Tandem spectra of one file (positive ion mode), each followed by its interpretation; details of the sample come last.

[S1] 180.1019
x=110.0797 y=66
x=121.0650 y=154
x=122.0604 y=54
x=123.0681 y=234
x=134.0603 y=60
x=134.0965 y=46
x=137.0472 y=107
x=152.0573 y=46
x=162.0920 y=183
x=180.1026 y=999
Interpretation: Ion C10H14NO2+, likely [M+H]+ of C10H13NO2; structure open. Estimated probability 0.84. It comes off at 3.3 min.
Peak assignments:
- 121.0650 C8H9O+ (C2H5NO lost)
- 122.0604 C7H8NO+ (C3H6O lost)
- 123.0681 C7H9NO+•
- 134.0603 C8H8NO+ (C2H6O lost)
- 134.0965 C9H12N+ (CH2O2 lost)
- 137.0472 C7H7NO2+•
- 162.0920 C10H12NO+ (H2O lost)
- 180.1026 C10H14NO2+ (precursor)

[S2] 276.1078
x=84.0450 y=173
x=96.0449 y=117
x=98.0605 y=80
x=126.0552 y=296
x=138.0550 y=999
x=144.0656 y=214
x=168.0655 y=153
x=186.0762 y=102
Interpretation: Composition C11H18NO7+; not identified further. Likely class: Organooxygen compounds. Estimated probability 1.00. It comes off at 3.3 min.
Peak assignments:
- 84.0450 C4H6NO+
- 96.0449 C5H6NO+
- 98.0605 C5H8NO+
- 126.0552 C6H8NO2+
- 138.0550 C7H8NO2+
- 144.0656 C6H10NO3+
- 168.0655 C8H10NO3+
- 186.0762 C8H12NO4+ (C3H6O3 lost)

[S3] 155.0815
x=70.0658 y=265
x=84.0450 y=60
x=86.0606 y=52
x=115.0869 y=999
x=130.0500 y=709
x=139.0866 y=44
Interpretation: Composition C7H11N2O2+; not identified further. Estimated probability 0.99. It comes off at 3.3 min.
Peak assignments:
- 70.0658 C4H8N+ (C3H3NO2 lost)
- 84.0450 C4H6NO+ (C3H5NO lost)
- 86.0606 C4H8NO+ (C3H3NO lost)

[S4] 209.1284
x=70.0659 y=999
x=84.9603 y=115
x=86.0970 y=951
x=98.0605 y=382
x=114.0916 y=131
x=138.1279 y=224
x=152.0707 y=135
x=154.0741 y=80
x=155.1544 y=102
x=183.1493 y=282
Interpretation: Composition C11H17N2O2+; not identified further. Likely class: Carboxylic acids and derivatives. Estimated probability 0.99. It comes off at 3.3 min.
Peak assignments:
- 70.0659 C4H8N+
- 86.0970 C5H12N+
- 98.0605 C5H8NO+
- 114.0916 C6H12NO+ (C5H5NO lost)
- 138.1279 C9H16N+ (C2HNO2 lost)
- 152.0707 C8H10NO2+ (C3H7N lost)

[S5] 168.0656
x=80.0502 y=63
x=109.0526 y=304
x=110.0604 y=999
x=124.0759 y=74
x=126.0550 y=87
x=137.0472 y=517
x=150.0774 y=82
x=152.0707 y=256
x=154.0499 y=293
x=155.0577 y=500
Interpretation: Composition C8H10NO3+; not identified further. Estimated probability 0.96. It comes off at 3.4 min.
Peak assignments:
- 80.0502 C5H6N+ (C3H4O3 lost)
- 109.0526 C6H7NO+•
- 110.0604 C6H8NO+ (C2H2O2 lost)
- 124.0759 C7H10NO+ (CO2 lost)
- 126.0550 C6H8NO2+ (C2H2O lost)
- 137.0472 C7H7NO2+•
- 154.0499 C7H8NO3+ (CH2 lost)
- 155.0577 C7H9NO3+•

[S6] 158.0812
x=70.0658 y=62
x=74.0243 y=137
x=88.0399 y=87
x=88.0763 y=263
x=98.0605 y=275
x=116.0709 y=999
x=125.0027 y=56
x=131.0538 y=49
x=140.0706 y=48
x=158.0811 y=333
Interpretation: Composition C7H12NO3+; not identified further. Estimated probability 1.00. It comes off at 3.4 min.
Peak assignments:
- 70.0658 C4H8N+ (C3H4O3 lost)
- 74.0243 C2H4NO2+ (C5H8O lost)
- 88.0399 C3H6NO2+ (C4H6O lost)
- 88.0763 C4H10NO+ (C3H2O2 lost)
- 98.0605 C5H8NO+ (C2H4O2 lost)
- 116.0709 C5H10NO2+ (C2H2O lost)
- 140.0706 C7H10NO2+ (H2O lost)
- 158.0811 C7H12NO3+ (precursor)

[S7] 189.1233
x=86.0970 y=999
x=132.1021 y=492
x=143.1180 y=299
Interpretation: Ion C8H17N2O3+, likely [M+H]+ of C8H16N2O3; structure open. Likely class: Carboxylic acids and derivatives. Estimated probability 0.98. It comes off at 3.4 min.
Peak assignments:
- 86.0970 C5H12N+
- 132.1021 C6H14NO2+ (C2H3NO lost)
- 143.1180 C7H15N2O+ (CH2O2 lost)
Possible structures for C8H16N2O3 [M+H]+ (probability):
- Gly-Ile, CCC(C)C(NC(=O)CN)C(=O)O (0.16)
- Gly-Leu, CC(C)CC(NC(=O)CN)C(=O)O (0.12)
- not listed (0.72)

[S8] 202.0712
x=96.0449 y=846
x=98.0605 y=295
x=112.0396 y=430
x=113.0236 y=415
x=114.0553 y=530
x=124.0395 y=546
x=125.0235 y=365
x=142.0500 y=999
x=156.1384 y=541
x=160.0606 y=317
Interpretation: Composition C8H12NO5+; not identified further. Estimated probability 1.00. It comes off at 3.5 min.
Peak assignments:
- 96.0449 C5H6NO+
- 98.0605 C5H8NO+
- 112.0396 C5H6NO2+ (C3H6O3 lost)
- 113.0236 C5H5O3+ (C3H7NO2 lost)
- 114.0553 C5H8NO2+ (C3H4O3 lost)
- 124.0395 C6H6NO2+ (C2H6O3 lost)
- 125.0235 C6H5O3+ (C2H7NO2 lost)
- 142.0500 C6H8NO3+ (C2H4O2 lost)
- 160.0606 C6H10NO4+ (C2H2O lost)

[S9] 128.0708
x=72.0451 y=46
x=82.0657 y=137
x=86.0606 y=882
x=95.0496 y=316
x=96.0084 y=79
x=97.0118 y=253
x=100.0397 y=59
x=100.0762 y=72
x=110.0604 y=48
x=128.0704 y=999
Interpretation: Composition C6H10NO2+; not identified further. Estimated probability 1.00. It comes off at 3.5 min.
Peak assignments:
- 72.0451 C3H6NO+ (C3H4O lost)
- 82.0657 C5H8N+ (CH2O2 lost)
- 86.0606 C4H8NO+ (C2H2O lost)
- 100.0397 C4H6NO2+ (C2H4 lost)
- 100.0762 C5H10NO+ (CO lost)
- 110.0604 C6H8NO+ (H2O lost)
- 128.0704 C6H10NO2+ (precursor)

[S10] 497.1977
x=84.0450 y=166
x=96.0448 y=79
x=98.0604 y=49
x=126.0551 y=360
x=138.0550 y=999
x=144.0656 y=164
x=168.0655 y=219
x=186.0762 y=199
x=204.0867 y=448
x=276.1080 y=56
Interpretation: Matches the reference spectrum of (NAG)(NAM)-None. Formula C19H32N2O13, ion [M+H]+, structure C(O)C1OC(OC2C(CO)OC(O)C(NC(C)=O)C2OC(C)C(=O)O)C(NC(C)=O)C(O)C1O. Belongs to Organooxygen compounds. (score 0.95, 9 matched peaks). It comes off at 3.6 min.
Peak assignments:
- 84.0450 C4H6NO+
- 98.0604 C5H8NO+
- 126.0551 C6H8NO2+
- 138.0550 C7H8NO2+
- 144.0656 C6H10NO3+
- 168.0655 C8H10NO3+
- 186.0762 C8H12NO4+
- 204.0867 C8H14NO5+ HexNAc oxonium
- 276.1080 C11H18NO7+

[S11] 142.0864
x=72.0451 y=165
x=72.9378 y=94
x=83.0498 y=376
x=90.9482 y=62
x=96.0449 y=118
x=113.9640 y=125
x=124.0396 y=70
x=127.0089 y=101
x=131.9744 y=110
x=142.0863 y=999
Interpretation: Composition C7H12NO2+; not identified further. Estimated probability 0.99. It comes off at 3.8 min.
Peak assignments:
- 72.0451 C3H6NO+ (C4H6O lost)
- 83.0498 C5H7O+ (C2H5NO lost)
- 96.0449 C5H6NO+ (C2H6O lost)
- 142.0863 C7H12NO2+ (precursor)

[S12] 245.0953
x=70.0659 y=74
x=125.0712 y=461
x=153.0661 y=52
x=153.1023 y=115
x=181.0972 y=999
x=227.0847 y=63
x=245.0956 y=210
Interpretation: Ion C10H17N2O3S+, likely [M+H]+ of C10H16N2O3S; structure open. Likely class: Carboxylic acids and derivatives. Estimated probability 0.99. It comes off at 3.8 min.
Peak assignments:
- 70.0659 C4H8N+
- 125.0712 C6H9N2O+
- 153.0661 C7H9N2O2+ (C3H8OS lost)
- 153.1023 C8H13N2O+ (C2H4O2S lost)
- 181.0972 C9H13N2O2+ (CH4OS lost)
- 227.0847 C10H15N2O2S+ (H2O lost)
- 245.0956 C10H17N2O3S+ (precursor)
Possible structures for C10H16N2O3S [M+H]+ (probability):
- Cyclo(L-Pro-OMet), C[S+]([O-])CCC1NC(=O)C2CCCN2C1=O (0.38)
- not listed (0.62)

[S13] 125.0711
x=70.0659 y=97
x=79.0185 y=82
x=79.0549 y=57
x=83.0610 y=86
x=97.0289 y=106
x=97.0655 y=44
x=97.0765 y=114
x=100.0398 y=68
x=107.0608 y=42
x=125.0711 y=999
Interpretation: Composition C6H9N2O+; not identified further. Estimated probability 0.98. It comes off at 3.8 min.
Peak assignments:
- 70.0659 C4H8N+ (C2HNO lost)
- 79.0185 C5H3O+ (CH6N2 lost)
- 83.0610 C4H7N2+ (C2H2O lost)
- 97.0765 C5H9N2+ (CO lost)
- 107.0608 C6H7N2+ (H2O lost)
- 125.0711 C6H9N2O+ (precursor)

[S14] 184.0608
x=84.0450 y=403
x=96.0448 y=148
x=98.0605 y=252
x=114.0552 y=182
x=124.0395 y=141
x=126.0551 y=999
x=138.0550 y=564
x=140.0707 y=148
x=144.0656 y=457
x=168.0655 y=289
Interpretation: Composition C8H10NO4+; not identified further. Estimated probability 0.99. It comes off at 3.9 min.
Peak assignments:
- 84.0450 C4H6NO+
- 96.0448 C5H6NO+ (C3H4O3 lost)
- 98.0605 C5H8NO+ (C3H2O3 lost)
- 114.0552 C5H8NO2+ (C3H2O2 lost)
- 124.0395 C6H6NO2+ (C2H4O2 lost)
- 126.0551 C6H8NO2+ (C2H2O2 lost)
- 138.0550 C7H8NO2+ (CH2O2 lost)
- 140.0707 C7H10NO2+ (CO2 lost)

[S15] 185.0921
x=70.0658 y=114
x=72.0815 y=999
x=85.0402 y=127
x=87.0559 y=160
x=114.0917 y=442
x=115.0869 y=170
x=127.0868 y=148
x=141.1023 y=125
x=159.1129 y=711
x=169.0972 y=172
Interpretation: Composition C8H13N2O3+; not identified further. Estimated probability 0.99. It comes off at 3.9 min.
Peak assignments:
- 70.0658 C4H8N+
- 72.0815 C4H10N+
- 85.0402 C3H5N2O+
- 87.0559 C3H7N2O+ (C5H6O2 lost)
- 114.0917 C6H12NO+ (C2HNO2 lost)
- 115.0869 C5H11N2O+ (C3H2O2 lost)
- 127.0868 C6H11N2O+ (C2H2O2 lost)
- 141.1023 C7H13N2O+ (CO2 lost)

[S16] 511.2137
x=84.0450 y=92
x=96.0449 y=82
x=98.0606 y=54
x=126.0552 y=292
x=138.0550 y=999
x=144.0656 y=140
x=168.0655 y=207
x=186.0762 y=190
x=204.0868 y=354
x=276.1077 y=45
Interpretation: Composition C20H35N2O13+; not identified further. Likely class: Organooxygen compounds. Estimated probability 1.00. It comes off at 3.9 min.
Peak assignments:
- 84.0450 C4H6NO+
- 96.0449 C5H6NO+
- 98.0606 C5H8NO+
- 126.0552 C6H8NO2+
- 138.0550 C7H8NO2+
- 144.0656 C6H10NO3+
- 168.0655 C8H10NO3+
- 186.0762 C8H12NO4+
- 204.0868 C8H14NO5+
- 276.1077 C11H18NO7+

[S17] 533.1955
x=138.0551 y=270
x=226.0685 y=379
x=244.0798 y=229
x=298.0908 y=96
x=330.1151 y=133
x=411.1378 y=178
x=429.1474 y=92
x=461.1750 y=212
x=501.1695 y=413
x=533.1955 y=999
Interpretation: Ion C20H34N2NaO13+, likely [M+Na]+ of C20H34N2O13; structure open. Likely class: Organooxygen compounds. Estimated probability 0.98. It comes off at 4.0 min.
Peak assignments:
- 138.0551 C7H8NO2+
- 226.0685 C8H13NNaO5+
- 244.0798 C8H15NNaO6+
- 298.0908 C11H17NNaO7+
- 411.1378 C16H24N2NaO9+
- 461.1750 C17H30N2NaO11+ (C3H4O2 lost)
- 501.1695 C19H30N2NaO12+ (CH4O lost)
- 533.1955 C20H34N2NaO13+ (precursor)
Possible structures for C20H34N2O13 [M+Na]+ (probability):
- COC1OC(CO)C(OC2OC(CO)C(O)C(O)C2NC(C)=O)C(OC(C)C(=O)O)C1NC(C)=O (in silico) (0.18)
- not listed (0.82)

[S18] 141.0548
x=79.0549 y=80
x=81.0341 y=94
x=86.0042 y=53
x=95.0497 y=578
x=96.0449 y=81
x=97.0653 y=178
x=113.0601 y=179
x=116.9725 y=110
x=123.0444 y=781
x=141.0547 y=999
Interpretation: Ion C7H9O3+, likely [M+H]+ of C7H8O3; structure open. Estimated probability 0.96. It comes off at 4.0 min.
Peak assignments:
- 79.0549 C6H7+ (CH2O3 lost)
- 81.0341 C5H5O+ (C2H4O2 lost)
- 95.0497 C6H7O+ (CH2O2 lost)
- 97.0653 C6H9O+ (CO2 lost)
- 113.0601 C6H9O2+ (CO lost)
- 123.0444 C7H7O2+ (H2O lost)
- 141.0547 C7H9O3+ (precursor)

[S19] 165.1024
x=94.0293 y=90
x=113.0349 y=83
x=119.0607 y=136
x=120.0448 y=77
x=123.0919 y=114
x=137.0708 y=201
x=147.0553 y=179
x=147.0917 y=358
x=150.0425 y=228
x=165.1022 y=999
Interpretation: Composition C9H13N2O+; not identified further. Estimated probability 0.99. It comes off at 4.0 min.
Peak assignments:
- 94.0293 C5H4NO+ (C4H9N lost)
- 119.0607 C7H7N2+ (C2H6O lost)
- 120.0448 C7H6NO+ (C2H7N lost)
- 123.0919 C7H11N2+ (C2H2O lost)
- 137.0708 C7H9N2O+ (C2H4 lost)
- 147.0917 C9H11N2+ (H2O lost)
- 165.1022 C9H13N2O+ (precursor)

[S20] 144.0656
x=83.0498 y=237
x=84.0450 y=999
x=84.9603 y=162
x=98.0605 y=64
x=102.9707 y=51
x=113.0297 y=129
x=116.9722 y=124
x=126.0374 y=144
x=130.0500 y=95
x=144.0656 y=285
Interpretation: Composition C6H10NO3+; not identified further. Estimated probability 0.99. It comes off at 4.1 min.
Peak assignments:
- 83.0498 C5H7O+ (CH3NO2 lost)
- 84.0450 C4H6NO+ (C2H4O2 lost)
- 98.0605 C5H8NO+ (CH2O2 lost)
- 130.0500 C5H8NO3+ (CH2 lost)
- 144.0656 C6H10NO3+ (precursor)

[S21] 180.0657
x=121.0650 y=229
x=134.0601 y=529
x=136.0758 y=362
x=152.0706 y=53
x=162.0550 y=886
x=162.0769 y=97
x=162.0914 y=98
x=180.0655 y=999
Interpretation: Ion C9H10NO3+, likely [M+H]+ of C9H9NO3; structure open. Estimated probability 0.83. It comes off at 4.1 min.
Peak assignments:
- 121.0650 C8H9O+ (CHNO2 lost)
- 134.0601 C8H8NO+ (CH2O2 lost)
- 136.0758 C8H10NO+ (CO2 lost)
- 152.0706 C8H10NO2+ (CO lost)
- 162.0550 C9H8NO2+ (H2O lost)
- 180.0655 C9H10NO3+ (precursor)
Possible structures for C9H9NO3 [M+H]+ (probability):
- N-(4-hydroxyphenyl)-2-oxopropanamide, CC(=O)C(=O)Nc1ccc(O)cc1 (0.29)
- not listed (0.71)

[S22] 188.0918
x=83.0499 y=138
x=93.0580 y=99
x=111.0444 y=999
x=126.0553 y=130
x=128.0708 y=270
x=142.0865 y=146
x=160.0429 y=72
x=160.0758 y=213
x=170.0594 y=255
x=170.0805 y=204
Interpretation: Ion C8H14NO4+, likely [M+H]+ of C8H13NO4; structure open. Estimated probability 0.89. It comes off at 4.1 min.
Peak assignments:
- 83.0499 C5H7O+
- 111.0444 C6H7O2+ (C2H7NO2 lost)
- 126.0553 C6H8NO2+ (C2H6O2 lost)
- 128.0708 C6H10NO2+ (C2H4O2 lost)
- 142.0865 C7H12NO2+ (CH2O2 lost)
- 170.0805 C8H12NO3+ (H2O lost)

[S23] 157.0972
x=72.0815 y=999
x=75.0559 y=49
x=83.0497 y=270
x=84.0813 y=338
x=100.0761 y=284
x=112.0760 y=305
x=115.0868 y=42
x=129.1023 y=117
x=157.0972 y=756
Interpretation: Ion C7H13N2O2+, likely [M+H]+ of C7H12N2O2; structure open. Likely class: Carboxylic acids and derivatives. Estimated probability 0.98. It comes off at 4.1 min.
Peak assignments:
- 72.0815 C4H10N+ (C3H3NO2 lost)
- 75.0559 C2H7N2O+ (C5H6O lost)
- 83.0497 C5H7O+ (C2H6N2O lost)
- 84.0813 C5H10N+ (C2H3NO2 lost)
- 100.0761 C5H10NO+ (C2H3NO lost)
- 112.0760 C6H10NO+ (CH3NO lost)
- 115.0868 C5H11N2O+ (C2H2O lost)
- 129.1023 C6H13N2O+ (CO lost)
- 157.0972 C7H13N2O2+ (precursor)
Possible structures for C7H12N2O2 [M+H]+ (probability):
- CC(C)C1NC(=O)CNC1=O (0.10)
- 3-propylpiperazine-2,5-dione, CCCC1NC(=O)CNC1=O (0.03)
- not listed (0.87)

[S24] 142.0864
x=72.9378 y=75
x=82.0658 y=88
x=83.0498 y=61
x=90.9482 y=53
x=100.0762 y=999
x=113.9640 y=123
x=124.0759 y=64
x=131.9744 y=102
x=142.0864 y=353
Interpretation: Composition C7H12NO2+; not identified further. Estimated probability 1.00. It comes off at 4.2 min.
Peak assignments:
- 82.0658 C5H8N+ (C2H4O2 lost)
- 83.0498 C5H7O+ (C2H5NO lost)
- 100.0762 C5H10NO+ (C2H2O lost)
- 124.0759 C7H10NO+ (H2O lost)
- 142.0864 C7H12NO2+ (precursor)
Possible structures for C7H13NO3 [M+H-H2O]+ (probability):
- C2:0 N-Acyl 5-aminovaleric acid, CC(=O)NCCCCC(=O)O (0.19)
- not listed (0.81)

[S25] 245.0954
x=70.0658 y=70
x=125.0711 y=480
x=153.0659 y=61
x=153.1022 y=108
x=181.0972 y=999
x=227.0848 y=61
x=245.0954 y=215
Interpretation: Ion C10H17N2O3S+, likely [M+H]+ of C10H16N2O3S; structure open. Likely class: Carboxylic acids and derivatives. Estimated probability 0.99. It comes off at 4.2 min.
Peak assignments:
- 70.0658 C4H8N+
- 125.0711 C6H9N2O+
- 153.0659 C7H9N2O2+ (C3H8OS lost)
- 153.1022 C8H13N2O+ (C2H4O2S lost)
- 181.0972 C9H13N2O2+ (CH4OS lost)
- 227.0848 C10H15N2O2S+ (H2O lost)
- 245.0954 C10H17N2O3S+ (precursor)
Possible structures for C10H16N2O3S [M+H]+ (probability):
- Cyclo(L-Pro-OMet), C[S+]([O-])CCC1NC(=O)C2CCCN2C1=O (0.38)
- not listed (0.62)

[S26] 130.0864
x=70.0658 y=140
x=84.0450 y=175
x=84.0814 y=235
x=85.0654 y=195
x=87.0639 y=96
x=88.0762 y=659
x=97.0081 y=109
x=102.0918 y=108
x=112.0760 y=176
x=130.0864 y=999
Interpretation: Ion C6H12NO2+, likely [M+H]+ of C6H11NO2; structure open. Estimated probability 0.85. It comes off at 4.2 min.
Peak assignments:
- 70.0658 C4H8N+ (C2H4O2 lost)
- 84.0450 C4H6NO+ (C2H6O lost)
- 84.0814 C5H10N+ (CH2O2 lost)
- 85.0654 C5H9O+ (CH3NO lost)
- 88.0762 C4H10NO+ (C2H2O lost)
- 102.0918 C5H12NO+ (CO lost)
- 112.0760 C6H10NO+ (H2O lost)
- 130.0864 C6H12NO2+ (precursor)

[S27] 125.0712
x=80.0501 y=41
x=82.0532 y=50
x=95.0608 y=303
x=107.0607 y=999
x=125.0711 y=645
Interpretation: Composition C6H9N2O+; not identified further. Estimated probability 1.00. It comes off at 4.3 min.
Peak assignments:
- 80.0501 C5H6N+ (CH3NO lost)
- 95.0608 C5H7N2+ (CH2O lost)
- 107.0607 C6H7N2+ (H2O lost)
- 125.0711 C6H9N2O+ (precursor)

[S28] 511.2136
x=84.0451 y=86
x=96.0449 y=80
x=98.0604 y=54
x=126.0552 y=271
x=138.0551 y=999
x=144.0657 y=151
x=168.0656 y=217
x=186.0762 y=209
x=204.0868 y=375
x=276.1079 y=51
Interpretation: Composition C20H35N2O13+; not identified further. Likely class: Organooxygen compounds. Estimated probability 1.00. It comes off at 4.3 min.
Peak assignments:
- 84.0451 C4H6NO+
- 96.0449 C5H6NO+
- 98.0604 C5H8NO+
- 126.0552 C6H8NO2+
- 138.0551 C7H8NO2+
- 144.0657 C6H10NO3+
- 168.0656 C8H10NO3+
- 186.0762 C8H12NO4+
- 204.0868 C8H14NO5+
- 276.1079 C11H18NO7+

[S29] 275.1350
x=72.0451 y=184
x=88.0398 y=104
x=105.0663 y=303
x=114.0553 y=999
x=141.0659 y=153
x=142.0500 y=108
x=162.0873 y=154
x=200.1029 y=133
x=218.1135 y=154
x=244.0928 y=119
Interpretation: Ion C10H19N4O5+, likely [M+H]+ of C10H18N4O5; structure open. Estimated probability 0.99. It comes off at 4.4 min.
Peak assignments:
- 72.0451 C3H6NO+
- 88.0398 C3H6NO2+
- 105.0663 C3H9N2O2+
- 114.0553 C5H8NO2+
- 141.0659 C6H9N2O2+
- 142.0500 C6H8NO3+
- 162.0873 C5H12N3O3+
- 200.1029 C8H14N3O3+ (C2H5NO2 lost)
- 218.1135 C8H16N3O4+ (C2H3NO lost)
- 244.0928 C9H14N3O5+ (CH5N lost)

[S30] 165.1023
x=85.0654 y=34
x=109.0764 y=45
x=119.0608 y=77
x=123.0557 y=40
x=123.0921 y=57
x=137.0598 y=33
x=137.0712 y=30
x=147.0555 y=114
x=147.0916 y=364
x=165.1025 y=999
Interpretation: Composition C9H13N2O+; not identified further. Estimated probability 0.99. It comes off at 4.5 min.
Peak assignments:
- 85.0654 C5H9O+ (C4H4N2 lost)
- 109.0764 C6H9N2+ (C3H4O lost)
- 119.0608 C7H7N2+ (C2H6O lost)
- 123.0557 C6H7N2O+ (C3H6 lost)
- 123.0921 C7H11N2+ (C2H2O lost)
- 137.0712 C7H9N2O+ (C2H4 lost)
- 147.0916 C9H11N2+ (H2O lost)
- 165.1025 C9H13N2O+ (precursor)

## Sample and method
Sample origin: Streptomyces scabies
Instrument: Q Exactive
Medium: YMS
Genotype: knockout
Extract: methanol
Dataset: Comparative genomics metabolomics analysis of Streptomyces species
Tags: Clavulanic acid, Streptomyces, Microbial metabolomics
